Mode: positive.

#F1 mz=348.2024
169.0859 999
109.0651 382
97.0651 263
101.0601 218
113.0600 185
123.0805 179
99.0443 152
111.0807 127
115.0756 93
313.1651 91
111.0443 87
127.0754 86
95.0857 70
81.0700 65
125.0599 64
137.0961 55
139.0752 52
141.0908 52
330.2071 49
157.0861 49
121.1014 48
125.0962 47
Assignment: Ion C16H30NO7+, likely [M+NH4]+ of C16H26O7; structure open. Retention time: 13.8 min.
Assigned peaks: 81.0700 = C6H9+; 95.0857 = C7H11+; 97.0651 = C6H9O+; 99.0443 = C5H7O2+; 101.0601 = C5H9O2+; 109.0651 = C7H9O+; 111.0443 = C6H7O2+; 111.0807 = C7H11O+; 113.0600 = C6H9O2+; 115.0756 = C6H11O2+; 125.0599 = C7H9O2+; 125.0962 = C8H13O+; 127.0754 = C7H11O2+; 139.0752 = C8H11O2+; 141.0908 = C8H13O2+; 157.0861 = C8H13O3+ loss of C8H17NO4; 169.0859 = C9H13O3+ loss of C7H17NO4; 313.1651 = C16H25O6+ loss of H2O + NH3

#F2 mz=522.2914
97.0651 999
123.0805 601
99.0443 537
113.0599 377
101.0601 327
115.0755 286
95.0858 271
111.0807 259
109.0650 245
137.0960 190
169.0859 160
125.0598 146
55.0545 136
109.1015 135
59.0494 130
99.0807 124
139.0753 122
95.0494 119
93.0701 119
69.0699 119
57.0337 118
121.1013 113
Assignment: Formula only (level 4): C24H40O11, [M+NH4]+. Retention time: 13.8 min.
Assigned peaks: 55.0545 = C4H7+; 57.0337 = C3H5O+; 59.0494 = C3H7O+; 69.0699 = C5H9+; 93.0701 = C7H9+; 95.0494 = C6H7O+; 95.0858 = C7H11+; 97.0651 = C6H9O+; 99.0443 = C5H7O2+; 99.0807 = C6H11O+; 101.0601 = C5H9O2+; 109.0650 = C7H9O+; 109.1015 = C8H13+; 111.0807 = C7H11O+; 113.0599 = C6H9O2+; 115.0755 = C6H11O2+; 125.0598 = C7H9O2+; 139.0753 = C8H11O2+; 169.0859 = C9H13O3+

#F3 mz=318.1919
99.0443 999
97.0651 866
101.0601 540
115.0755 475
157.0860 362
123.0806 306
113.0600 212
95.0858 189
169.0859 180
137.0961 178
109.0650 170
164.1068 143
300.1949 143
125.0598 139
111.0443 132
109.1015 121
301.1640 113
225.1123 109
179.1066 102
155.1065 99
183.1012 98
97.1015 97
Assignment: The ion is C15H28NO6+. Retention time: 13.9 min.
Assigned peaks: 95.0858 = C7H11+; 97.0651 = C6H9O+; 97.1015 = C7H13+; 99.0443 = C5H7O2+; 101.0601 = C5H9O2+; 109.0650 = C7H9O+; 109.1015 = C8H13+; 111.0443 = C6H7O2+; 113.0600 = C6H9O2+; 115.0755 = C6H11O2+; 125.0598 = C7H9O2+ loss of C8H19NO4; 155.1065 = C9H15O2+ loss of C6H13NO4; 157.0860 = C8H13O3+ loss of C7H15NO3; 164.1068 = C10H14NO+ loss of C5H14O5; 169.0859 = C9H13O3+ loss of C6H15NO3; 183.1012 = C10H15O3+ loss of C5H13NO3; 225.1123 = C12H17O4+ loss of C3H11NO2; 301.1640 = C15H25O6+ loss of NH3

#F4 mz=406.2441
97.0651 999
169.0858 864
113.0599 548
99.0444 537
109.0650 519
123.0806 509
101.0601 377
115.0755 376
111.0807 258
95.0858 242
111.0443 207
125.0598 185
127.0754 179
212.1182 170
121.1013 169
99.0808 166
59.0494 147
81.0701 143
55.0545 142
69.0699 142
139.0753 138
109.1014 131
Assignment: Ion C19H36NO8+, likely [M+NH4]+ of C19H32O8; structure open. Retention time: 13.9 min.
Assigned peaks: 55.0545 = C4H7+; 59.0494 = C3H7O+; 69.0699 = C5H9+; 81.0701 = C6H9+; 95.0858 = C7H11+; 97.0651 = C6H9O+; 99.0444 = C5H7O2+; 99.0808 = C6H11O+; 101.0601 = C5H9O2+; 109.0650 = C7H9O+; 109.1014 = C8H13+; 111.0443 = C6H7O2+; 111.0807 = C7H11O+; 113.0599 = C6H9O2+; 115.0755 = C6H11O2+; 125.0598 = C7H9O2+; 127.0754 = C7H11O2+; 139.0753 = C8H11O2+; 169.0858 = C9H13O3+

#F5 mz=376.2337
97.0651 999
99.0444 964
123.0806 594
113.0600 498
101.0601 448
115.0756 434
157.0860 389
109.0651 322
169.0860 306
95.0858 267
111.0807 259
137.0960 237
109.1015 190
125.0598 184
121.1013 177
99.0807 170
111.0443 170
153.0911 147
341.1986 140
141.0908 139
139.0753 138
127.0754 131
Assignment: Ion C18H34NO7+, likely [M+NH4]+ of C18H30O7; structure open. Retention time: 13.8 min.
Assigned peaks: 95.0858 = C7H11+; 97.0651 = C6H9O+; 99.0444 = C5H7O2+; 99.0807 = C6H11O+; 101.0601 = C5H9O2+; 109.0651 = C7H9O+; 109.1015 = C8H13+; 111.0443 = C6H7O2+; 111.0807 = C7H11O+; 113.0600 = C6H9O2+; 115.0756 = C6H11O2+; 125.0598 = C7H9O2+; 127.0754 = C7H11O2+; 139.0753 = C8H11O2+; 141.0908 = C8H13O2+; 153.0911 = C9H13O2+; 157.0860 = C8H13O3+; 169.0860 = C9H13O3+

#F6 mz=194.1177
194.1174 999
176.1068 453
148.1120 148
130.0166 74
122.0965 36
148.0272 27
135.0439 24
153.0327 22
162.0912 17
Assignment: Best ion formula, uncertain: C11H16NO2+. Retention time: 13.9 min.
Assigned peaks: 122.0965 = C8H12N+ loss of C3H4O2; 135.0439 = C8H7O2+ loss of C3H9N; 148.1120 = C10H14N+ loss of CH2O2; 176.1068 = C11H14NO+ loss of H2O; 194.1174 = C11H16NO2+ (precursor)

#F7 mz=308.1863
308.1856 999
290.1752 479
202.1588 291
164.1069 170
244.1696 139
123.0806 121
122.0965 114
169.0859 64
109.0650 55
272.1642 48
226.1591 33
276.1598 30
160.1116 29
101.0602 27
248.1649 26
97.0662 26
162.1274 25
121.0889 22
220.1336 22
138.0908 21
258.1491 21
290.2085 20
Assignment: Ion C17H26NO4+, likely [M+H]+ of C17H25NO4; structure open. Retention time: 13.9 min.
Assigned peaks: 101.0602 = C5H9O2+; 109.0650 = C7H9O+ loss of C10H17NO3; 122.0965 = C8H12N+ loss of C9H14O4; 138.0908 = C8H12NO+ loss of C9H14O3; 160.1116 = C11H14N+ loss of C6H12O4; 162.1274 = C11H16N+ loss of C6H10O4; 164.1069 = C10H14NO+ loss of C7H12O3; 169.0859 = C9H13O3+ loss of C8H13NO; 202.1588 = C14H20N+ loss of C3H6O4; 220.1336 = C13H18NO2+ loss of C4H8O2; 226.1591 = C16H20N+ loss of CH6O4; 244.1696 = C16H22NO+ loss of CH2O2 + H2O; 248.1649 = C15H22NO2+ loss of C2H4O2; 258.1491 = C16H20NO2+ loss of CH6O2; 272.1642 = C17H22NO2+ loss of 2 H2O; 276.1598 = C16H22NO3+ loss of CH4O; 290.1752 = C17H24NO3+ loss of H2O; 308.1856 = C17H26NO4+ (precursor)

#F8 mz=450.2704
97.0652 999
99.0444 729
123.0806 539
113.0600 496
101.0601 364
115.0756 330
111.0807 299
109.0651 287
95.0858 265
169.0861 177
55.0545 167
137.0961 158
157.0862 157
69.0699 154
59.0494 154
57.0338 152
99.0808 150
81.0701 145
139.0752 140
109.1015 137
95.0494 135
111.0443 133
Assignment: Ion C21H40NO9+, likely [M+NH4]+ of C21H36O9; structure open. Retention time: 13.8 min.
Assigned peaks: 55.0545 = C4H7+; 57.0338 = C3H5O+; 59.0494 = C3H7O+; 69.0699 = C5H9+; 81.0701 = C6H9+; 95.0494 = C6H7O+; 95.0858 = C7H11+; 97.0652 = C6H9O+; 99.0444 = C5H7O2+; 99.0808 = C6H11O+; 101.0601 = C5H9O2+; 109.0651 = C7H9O+; 109.1015 = C8H13+; 111.0443 = C6H7O2+; 111.0807 = C7H11O+; 113.0600 = C6H9O2+; 115.0756 = C6H11O2+; 139.0752 = C8H11O2+; 157.0862 = C8H13O3+; 169.0861 = C9H13O3+

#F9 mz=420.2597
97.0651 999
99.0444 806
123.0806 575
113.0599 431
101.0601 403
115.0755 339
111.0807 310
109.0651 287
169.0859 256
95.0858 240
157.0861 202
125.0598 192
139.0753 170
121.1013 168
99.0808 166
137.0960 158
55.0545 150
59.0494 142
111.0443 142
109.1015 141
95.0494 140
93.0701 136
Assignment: Ion C20H38NO8+, likely [M+NH4]+ of C20H34O8; structure open. Retention time: 13.8 min.
Assigned peaks: 55.0545 = C4H7+; 59.0494 = C3H7O+; 93.0701 = C7H9+; 95.0494 = C6H7O+; 95.0858 = C7H11+; 97.0651 = C6H9O+; 99.0444 = C5H7O2+; 99.0808 = C6H11O+; 101.0601 = C5H9O2+; 109.0651 = C7H9O+; 109.1015 = C8H13+; 111.0443 = C6H7O2+; 111.0807 = C7H11O+; 113.0599 = C6H9O2+; 115.0755 = C6H11O2+; 125.0598 = C7H9O2+; 139.0753 = C8H11O2+; 157.0861 = C8H13O3+; 169.0859 = C9H13O3+

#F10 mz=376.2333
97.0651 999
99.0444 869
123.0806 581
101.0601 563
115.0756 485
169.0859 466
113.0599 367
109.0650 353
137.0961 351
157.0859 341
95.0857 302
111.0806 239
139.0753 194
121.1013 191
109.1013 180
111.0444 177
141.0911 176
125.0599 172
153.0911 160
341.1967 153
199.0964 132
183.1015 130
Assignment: Ion C18H34NO7+, likely [M+NH4]+ of C18H30O7; structure open. Retention time: 13.9 min.
Assigned peaks: 95.0857 = C7H11+; 97.0651 = C6H9O+; 99.0444 = C5H7O2+; 101.0601 = C5H9O2+; 109.0650 = C7H9O+; 109.1013 = C8H13+; 111.0444 = C6H7O2+; 111.0806 = C7H11O+; 113.0599 = C6H9O2+; 115.0756 = C6H11O2+; 125.0599 = C7H9O2+; 139.0753 = C8H11O2+; 141.0911 = C8H13O2+; 153.0911 = C9H13O2+; 157.0859 = C8H13O3+; 169.0859 = C9H13O3+; 183.1015 = C10H15O3+ loss of C8H19NO4; 199.0964 = C10H15O4+ loss of C8H19NO3; 341.1967 = C18H29O6+ loss of H2O + NH3

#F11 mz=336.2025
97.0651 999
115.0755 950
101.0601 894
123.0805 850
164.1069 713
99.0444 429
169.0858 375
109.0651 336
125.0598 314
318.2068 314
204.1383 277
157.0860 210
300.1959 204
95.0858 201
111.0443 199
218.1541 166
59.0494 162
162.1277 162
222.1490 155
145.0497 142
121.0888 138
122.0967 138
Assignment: The ion is C15H30NO7+. Retention time: 13.9 min.
Assigned peaks: 59.0494 = C3H7O+; 95.0858 = C7H11+; 97.0651 = C6H9O+; 99.0444 = C5H7O2+; 101.0601 = C5H9O2+; 109.0651 = C7H9O+; 111.0443 = C6H7O2+; 115.0755 = C6H11O2+; 125.0598 = C7H9O2+; 145.0497 = C6H9O4+ loss of C9H21NO3; 157.0860 = C8H13O3+ loss of C7H17NO4; 162.1277 = C11H16N+ loss of C4H14O7; 164.1069 = C10H14NO+ loss of C5H16O6; 169.0858 = C9H13O3+ loss of C6H17NO4; 204.1383 = C13H18NO+ loss of C2H12O6; 218.1541 = C14H20NO+ loss of CH10O6; 222.1490 = C13H20NO2+ loss of C2H10O5

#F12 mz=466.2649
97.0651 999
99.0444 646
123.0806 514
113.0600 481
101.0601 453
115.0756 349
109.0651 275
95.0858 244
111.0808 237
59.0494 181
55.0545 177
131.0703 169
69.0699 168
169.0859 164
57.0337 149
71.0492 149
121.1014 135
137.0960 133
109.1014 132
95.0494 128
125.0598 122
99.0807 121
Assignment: Ion C21H40NO10+, likely [M+NH4]+ of C21H36O10; structure open. Retention time: 13.9 min.
Assigned peaks: 55.0545 = C4H7+; 57.0337 = C3H5O+; 59.0494 = C3H7O+; 69.0699 = C5H9+; 71.0492 = C4H7O+; 95.0494 = C6H7O+; 95.0858 = C7H11+; 97.0651 = C6H9O+; 99.0444 = C5H7O2+; 99.0807 = C6H11O+; 101.0601 = C5H9O2+; 109.0651 = C7H9O+; 109.1014 = C8H13+; 111.0808 = C7H11O+; 113.0600 = C6H9O2+; 115.0756 = C6H11O2+; 125.0598 = C7H9O2+; 131.0703 = C6H11O3+; 169.0859 = C9H13O3+

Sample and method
Listed for the study as a whole: environmental samples, Synechococcus
Acquired on: Q Exactive
Method: positive mode, Q Exactive, MS2 DDA
Material: marine DOM extract only
Project: DOM LCMS Interlab Ring Trial - Lab 2
